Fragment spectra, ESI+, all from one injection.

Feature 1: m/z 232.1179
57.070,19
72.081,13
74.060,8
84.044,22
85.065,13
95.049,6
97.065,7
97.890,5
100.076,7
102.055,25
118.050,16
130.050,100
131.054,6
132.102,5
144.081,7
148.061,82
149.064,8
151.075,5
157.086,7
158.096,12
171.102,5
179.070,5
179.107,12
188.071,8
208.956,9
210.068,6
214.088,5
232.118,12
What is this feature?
Likely formula C10H17NO5 ([M+H]+, ion C10H18NO5+). Retention 2.0 min.
Annotated peaks: 57.070 C4H9+ | 72.081 C4H10N+ | 74.060 C3H8NO+ | 84.044 C4H6NO+ | 85.065 C5H9O+ | 95.049 C6H7O+ | 97.065 C6H9O+ | 100.076 C5H10NO+ | 102.055 C4H8NO2+ | 118.050 C4H8NO3+ | 130.050 C5H8NO3+ | 132.102 C6H14NO2+ | 148.061 C5H10NO4+ (C5H8O lost) | 151.075 C9H11O2+ (CH7NO3 lost) | 157.086 C8H13O3+ (C2H5NO2 lost) | 171.102 C9H15O3+ (CH3NO2 lost) | 179.070 C10H11O3+ (2 H2O + NH3 lost) | 232.118 C10H18NO5+ (precursor)
Structure candidates for C10H17NO5 [M+H]+, most likely first: CC(C)CC(=O)NC(CCC(=O)O)C(=O)O (0.32) | Glu-C5:0, CCCCC(=O)NC(CCC(=O)O)C(=O)O (in silico) (0.03) | not listed (0.65)

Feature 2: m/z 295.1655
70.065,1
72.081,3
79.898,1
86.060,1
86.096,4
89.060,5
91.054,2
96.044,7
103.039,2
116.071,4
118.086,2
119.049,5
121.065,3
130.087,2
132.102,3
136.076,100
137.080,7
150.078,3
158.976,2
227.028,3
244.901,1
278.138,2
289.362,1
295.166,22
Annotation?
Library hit: H-Tyr-Leu-OH; C15H22N2O4; [M+H]+; CC(C)CC(NC(=O)C(N)Cc1ccc(O)cc1)C(=O)O. The spectrum does not separate it from H-Tyr-Ile-OH (CCC(C)C(NC(=O)C(N)Cc1ccc(O)cc1)C(=O)O). Retention 2.0 min.
Annotated peaks: 86.096 C5H12N+ | 91.054 C7H7+ | 119.049 C8H7O+ | 121.065 C8H9O+ | 130.087 C6H12NO2+ | 132.102 C6H14NO2+ | 136.076 C8H10NO+ | 295.166 C15H23N2O4+ (precursor)

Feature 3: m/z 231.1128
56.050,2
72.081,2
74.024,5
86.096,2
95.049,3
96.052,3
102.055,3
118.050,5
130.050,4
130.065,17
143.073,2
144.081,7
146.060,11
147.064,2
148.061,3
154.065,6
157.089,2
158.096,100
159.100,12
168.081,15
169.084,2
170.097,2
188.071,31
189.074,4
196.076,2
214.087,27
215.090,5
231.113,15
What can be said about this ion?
[M+H]+ of Tetrahydroharman-3-carboxylic acid (C13H14N2O2); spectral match. CC1NC(C(=O)O)Cc2c1[nH]c1ccccc21. Retention 2.1 min.
Annotated peaks: 56.050 C3H6N+ | 74.024 C2H4NO2+ | 102.055 C4H8NO2+ | 130.065 C9H8N+ indolylmethyl (quinolinium) | 144.081 C10H10N+ (C3H5NO2 lost) | 146.060 C9H8NO+ (C4H7NO lost) | 154.065 C11H8N+ (C2H7NO2 lost) | 158.096 C11H12N+ (C2H3NO2 lost) | 168.081 C12H10N+ (CH5NO2 lost) | 170.097 C12H12N+ (CH3NO2 lost) | 188.071 C11H10NO2+ (C2H5N lost) | 196.076 C13H10NO+ (H2O + NH3 lost) | 214.087 C13H12NO2+ (NH3 lost) | 231.113 C13H15N2O2+ (precursor)

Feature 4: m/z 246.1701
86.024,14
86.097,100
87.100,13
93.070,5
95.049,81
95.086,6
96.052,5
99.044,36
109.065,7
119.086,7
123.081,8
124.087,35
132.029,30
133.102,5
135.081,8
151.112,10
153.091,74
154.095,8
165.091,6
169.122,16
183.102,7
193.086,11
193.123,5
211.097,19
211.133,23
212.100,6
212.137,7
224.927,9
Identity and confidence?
Ion formula C12H24NO4+; adduct and structure open. Retention 2.1 min.
Annotated peaks: 93.070 C7H9+ | 95.049 C6H7O+ | 95.086 C7H11+ | 99.044 C5H7O2+ | 109.065 C7H9O+ | 119.086 C9H11+ | 123.081 C8H11O+ | 133.102 C10H13+ | 135.081 C9H11O+ | 151.112 C10H15O+ (C2H9NO3 lost) | 153.091 C9H13O2+ (C3H11NO2 lost) | 165.091 C10H13O2+ (C2H11NO2 lost) | 169.122 C10H17O2+ (C2H7NO2 lost) | 183.102 C10H15O3+ (C2H9NO lost) | 193.123 C12H17O2+ (2 H2O + NH3 lost) | 211.133 C12H19O3+ (H2O + NH3 lost)

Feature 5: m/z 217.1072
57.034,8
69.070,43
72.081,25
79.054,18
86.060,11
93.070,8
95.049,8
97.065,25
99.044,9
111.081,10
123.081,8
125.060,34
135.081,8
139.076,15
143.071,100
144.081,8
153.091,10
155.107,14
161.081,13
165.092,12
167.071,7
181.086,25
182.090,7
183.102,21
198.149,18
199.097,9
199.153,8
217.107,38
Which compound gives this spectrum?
Ion formula probably C10H17O5+. Retention 2.1 min.
Annotated peaks: 57.034 C3H5O+ | 69.070 C5H9+ | 79.054 C6H7+ | 93.070 C7H9+ | 95.049 C6H7O+ | 97.065 C6H9O+ | 99.044 C5H7O2+ | 111.081 C7H11O+ | 123.081 C8H11O+ (C2H6O4 lost) | 125.060 C7H9O2+ (C3H8O3 lost) | 135.081 C9H11O+ (CH6O4 lost) | 139.076 C8H11O2+ (C2H6O3 lost) | 143.071 C7H11O3+ (C3H6O2 lost) | 153.091 C9H13O2+ (CH2O2 + H2O lost) | 155.107 C9H15O2+ (CH2O3 lost) | 161.081 C7H13O4+ (C3H4O lost) | 167.071 C9H11O3+ (CH6O2 lost) | 181.086 C10H13O3+ (2 H2O lost) | 199.097 C10H15O4+ (H2O lost) | 217.107 C10H17O5+ (precursor)
